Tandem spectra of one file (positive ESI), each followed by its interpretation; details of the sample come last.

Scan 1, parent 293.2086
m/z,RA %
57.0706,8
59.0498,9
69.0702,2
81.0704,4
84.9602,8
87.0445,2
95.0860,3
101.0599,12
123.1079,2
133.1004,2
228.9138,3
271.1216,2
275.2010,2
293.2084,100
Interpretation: The ion is C16H30NaO3+. Another ion of the same compound would help confirm this. Confidence 0.95. Retention time: 348 s.
Fragment ions: 57.0706 C4H9+ | 59.0498 C3H7O+ | 69.0702 C5H9+ | 81.0704 C6H9+ | 87.0445 C4H7O2+ | 95.0860 C7H11+ | 101.0599 C5H9O2+ | 293.2084 C16H30NaO3+ (precursor)

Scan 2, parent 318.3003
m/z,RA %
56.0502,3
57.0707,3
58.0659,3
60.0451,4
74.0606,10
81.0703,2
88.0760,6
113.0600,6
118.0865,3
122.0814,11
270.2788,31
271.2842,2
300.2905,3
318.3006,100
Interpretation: The ion is C18H40NO3+. Confidence 0.98. Retention time: 357 s.
Fragment ions: 56.0502 C3H6N+ | 57.0707 C4H9+ | 58.0659 C3H8N+ | 60.0451 C2H6NO+ | 74.0606 C3H8NO+ | 81.0703 C6H9+ | 88.0760 C4H10NO+ | 113.0600 C6H9O2+ | 118.0865 C5H12NO2+ | 122.0814 C4H12NO3+ | 270.2788 C17H36NO+ (CH4O2 lost) | 300.2905 C18H38NO2+ (H2O lost) | 318.3006 C18H40NO3+ (precursor)

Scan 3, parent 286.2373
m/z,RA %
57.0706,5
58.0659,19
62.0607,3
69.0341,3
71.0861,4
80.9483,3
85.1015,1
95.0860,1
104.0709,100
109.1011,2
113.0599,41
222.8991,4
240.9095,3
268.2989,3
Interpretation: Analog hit: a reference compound | CCCCCCCCCCCC(=O)N1CCCC1C(=O)O | [M+H]+ | delta -12.0000 | -C. 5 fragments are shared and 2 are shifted. That gives C16H31NO3 ([M+H]+). The formula is firmer than the structure. Retention time: 424 s.
Fragment ions: 57.0706 C4H9+ | 58.0659 C3H8N+ | 71.0861 C5H11+ | 85.1015 C6H13+ | 95.0860 C7H11+ | 104.0709 C4H10NO2+ | 109.1011 C8H13+

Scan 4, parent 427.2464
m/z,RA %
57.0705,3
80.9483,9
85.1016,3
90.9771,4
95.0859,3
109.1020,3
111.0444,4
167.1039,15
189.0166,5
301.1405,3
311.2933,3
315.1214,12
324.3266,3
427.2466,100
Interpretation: Likely formula C24H36O5 ([M+Na]+, ion C24H36NaO5+). Confidence 0.91. Retention time: 473 s.
Fragment ions: 57.0705 C4H9+ | 85.1016 C6H13+ | 95.0859 C7H11+ | 109.1020 C8H13+ | 111.0444 C6H7O2+ | 167.1039 C8H16NaO2+ | 189.0166 C8H6NaO4+ | 301.1405 C16H22NaO4+ | 315.1214 C16H20NaO5+ | 427.2466 C24H36NaO5+ (precursor)
Ranked candidates for C24H36O5 [M+Na]+: 2-O-octanoyl 1-O-octyl benzene-1,2-dicarboxylate, CCCCCCCCOC(=O)c1ccccc1C(=O)OC(=O)CCCCCCC: 13% | not listed: 87%

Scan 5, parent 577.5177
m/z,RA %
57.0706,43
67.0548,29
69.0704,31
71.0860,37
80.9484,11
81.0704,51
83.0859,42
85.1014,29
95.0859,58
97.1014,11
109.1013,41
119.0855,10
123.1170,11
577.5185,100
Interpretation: The ion is C37H69O4+. Likely class: Glycerolipids. Confidence 1.00. Retention time: 489 s.
Fragment ions: 57.0706 C4H9+ | 67.0548 C5H7+ | 69.0704 C5H9+ | 71.0860 C5H11+ | 81.0704 C6H9+ | 83.0859 C6H11+ | 85.1014 C6H13+ | 95.0859 C7H11+ | 97.1014 C7H13+ | 109.1013 C8H13+ | 119.0855 C9H11+ | 123.1170 C9H15+ | 577.5185 C37H69O4+ (precursor)

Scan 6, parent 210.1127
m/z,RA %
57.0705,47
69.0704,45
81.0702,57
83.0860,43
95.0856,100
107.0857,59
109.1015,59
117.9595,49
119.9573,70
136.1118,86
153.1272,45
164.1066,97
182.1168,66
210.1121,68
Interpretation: Likely formula C11H15NO3 ([M+H]+, ion C11H16NO3+). Confidence 0.90. Retention time: 498 s.
Fragment ions: 57.0705 C4H9+ | 69.0704 C5H9+ | 81.0702 C6H9+ | 83.0860 C6H11+ | 95.0856 C7H11+ | 107.0857 C8H11+ | 109.1015 C8H13+ | 136.1118 C9H14N+ (C2H2O3 lost) | 164.1066 C10H14NO+ (CH2O2 lost) | 210.1121 C11H16NO3+ (precursor)

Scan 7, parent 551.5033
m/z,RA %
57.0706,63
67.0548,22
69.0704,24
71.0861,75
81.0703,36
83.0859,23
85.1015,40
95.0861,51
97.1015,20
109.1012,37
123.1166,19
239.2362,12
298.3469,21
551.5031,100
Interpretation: The ion is C35H67O4+. Likely class: Glycerolipids. Confidence 1.00. Retention time: 513 s.
Fragment ions: 57.0706 C4H9+ | 67.0548 C5H7+ | 69.0704 C5H9+ | 71.0861 C5H11+ | 81.0703 C6H9+ | 83.0859 C6H11+ | 85.1015 C6H13+ | 95.0861 C7H11+ | 97.1015 C7H13+ | 109.1012 C8H13+ | 123.1166 C9H15+ | 239.2362 C16H31O+ | 551.5031 C35H67O4+ (precursor)

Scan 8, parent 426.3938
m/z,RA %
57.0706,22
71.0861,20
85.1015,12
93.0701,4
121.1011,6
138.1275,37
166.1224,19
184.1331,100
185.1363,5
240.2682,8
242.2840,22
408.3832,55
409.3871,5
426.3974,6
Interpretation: Likely formula C26H51NO3 ([M+H]+, ion C26H52NO3+). Likely class: Fatty Acyls. Confidence 0.89. Retention time: 518 s.
Fragment ions: 57.0706 C4H9+ | 71.0861 C5H11+ | 85.1015 C6H13+ | 93.0701 C7H9+ | 121.1011 C9H13+ | 138.1275 C9H16N+ | 166.1224 C10H16NO+ | 184.1331 C10H18NO2+ | 240.2682 C16H34N+ | 242.2840 C16H36N+ | 408.3832 C26H50NO2+ (H2O lost) | 426.3974 C26H52NO3+ (precursor)
Ranked candidates for C26H51NO3 [M+H]+: CCCCCCCCCCCCCCCCNC(=O)CCCCCCCCC(=O)O (in silico): 20% | not listed: 80%

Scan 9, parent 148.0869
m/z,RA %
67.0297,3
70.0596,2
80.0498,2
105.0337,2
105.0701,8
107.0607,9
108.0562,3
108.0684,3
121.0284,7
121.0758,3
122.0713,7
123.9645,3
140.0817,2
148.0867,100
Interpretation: The ion is C8H10N3+. Confidence 0.99. Retention time: 549 s.
Fragment ions: 67.0297 C3H3N2+ (C5H7N lost) | 80.0498 C5H6N+ (C3H4N2 lost) | 107.0607 C6H7N2+ (C2H3N lost) | 108.0562 C5H6N3+ (C3H4 lost) | 108.0684 C6H8N2+• | 121.0758 C7H9N2+ (HCN lost) | 122.0713 C6H8N3+ (C2H2 lost) | 148.0867 C8H10N3+ (precursor)

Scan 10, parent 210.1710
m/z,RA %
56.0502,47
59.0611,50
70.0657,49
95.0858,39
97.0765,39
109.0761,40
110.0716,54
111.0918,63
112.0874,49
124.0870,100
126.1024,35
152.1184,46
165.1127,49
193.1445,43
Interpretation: Level 4: C10H19N5 | [M+H]+. Retention time: 577 s.
Fragment ions: 56.0502 C3H6N+ | 59.0611 C2H7N2+ | 70.0657 C4H8N+ | 95.0858 C7H11+ | 97.0765 C5H9N2+ | 109.0761 C6H9N2+ | 110.0716 C5H8N3+ | 111.0918 C6H11N2+ (C4H9N3 lost) | 112.0874 C5H10N3+ (C5H10N2 lost) | 124.0870 C6H10N3+ (C4H10N2 lost) | 126.1024 C6H12N3+ (C4H8N2 lost) | 152.1184 C8H14N3+ (C2H6N2 lost) | 193.1445 C10H17N4+ (NH3 lost)

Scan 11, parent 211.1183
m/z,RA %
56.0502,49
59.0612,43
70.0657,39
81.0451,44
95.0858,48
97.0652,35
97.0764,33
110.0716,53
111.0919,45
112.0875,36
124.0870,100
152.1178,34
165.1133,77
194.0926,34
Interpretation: Best ion formula, uncertain: C9H15N4O2+. Confidence 0.75. Retention time: 579 s.
Fragment ions: 56.0502 C3H6N+ | 59.0612 C2H7N2+ | 70.0657 C4H8N+ | 81.0451 C4H5N2+ | 95.0858 C7H11+ | 97.0652 C6H9O+ | 97.0764 C5H9N2+ | 110.0716 C5H8N3+ | 111.0919 C6H11N2+ | 112.0875 C5H10N3+ (C4H5NO2 lost) | 124.0870 C6H10N3+ (C3H5NO2 lost) | 152.1178 C8H14N3+ (CHNO2 lost) | 165.1133 C8H13N4+ (CH2O2 lost) | 194.0926 C9H12N3O2+ (NH3 lost)

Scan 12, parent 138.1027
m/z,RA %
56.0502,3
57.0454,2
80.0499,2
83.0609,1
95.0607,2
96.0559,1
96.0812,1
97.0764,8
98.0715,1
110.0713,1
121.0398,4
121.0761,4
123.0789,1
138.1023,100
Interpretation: The ion is C7H12N3+. Confidence 1.00. Retention time: 725 s.
Fragment ions: 56.0502 C3H6N+ (C4H6N2 lost) | 57.0454 C2H5N2+ (C5H7N lost) | 80.0499 C5H6N+ (C2H6N2 lost) | 83.0609 C4H7N2+ (C3H5N lost) | 95.0607 C5H7N2+ (C2H5N lost) | 96.0559 C4H6N3+ (C3H6 lost) | 96.0812 C6H10N+ (CH2N2 lost) | 97.0764 C5H9N2+ (C2H3N lost) | 98.0715 C4H8N3+ (C3H4 lost) | 110.0713 C5H8N3+ (C2H4 lost) | 121.0761 C7H9N2+ (NH3 lost) | 138.1023 C7H12N3+ (precursor)

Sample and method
Mass spectrometer: Q Exactive
Preparation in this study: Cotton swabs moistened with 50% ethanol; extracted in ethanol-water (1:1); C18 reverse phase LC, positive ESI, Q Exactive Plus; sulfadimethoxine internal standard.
Sample: run type: standard; method: C18 positive ESI Q Exactive Plus
Title: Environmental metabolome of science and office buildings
Tags: built environment
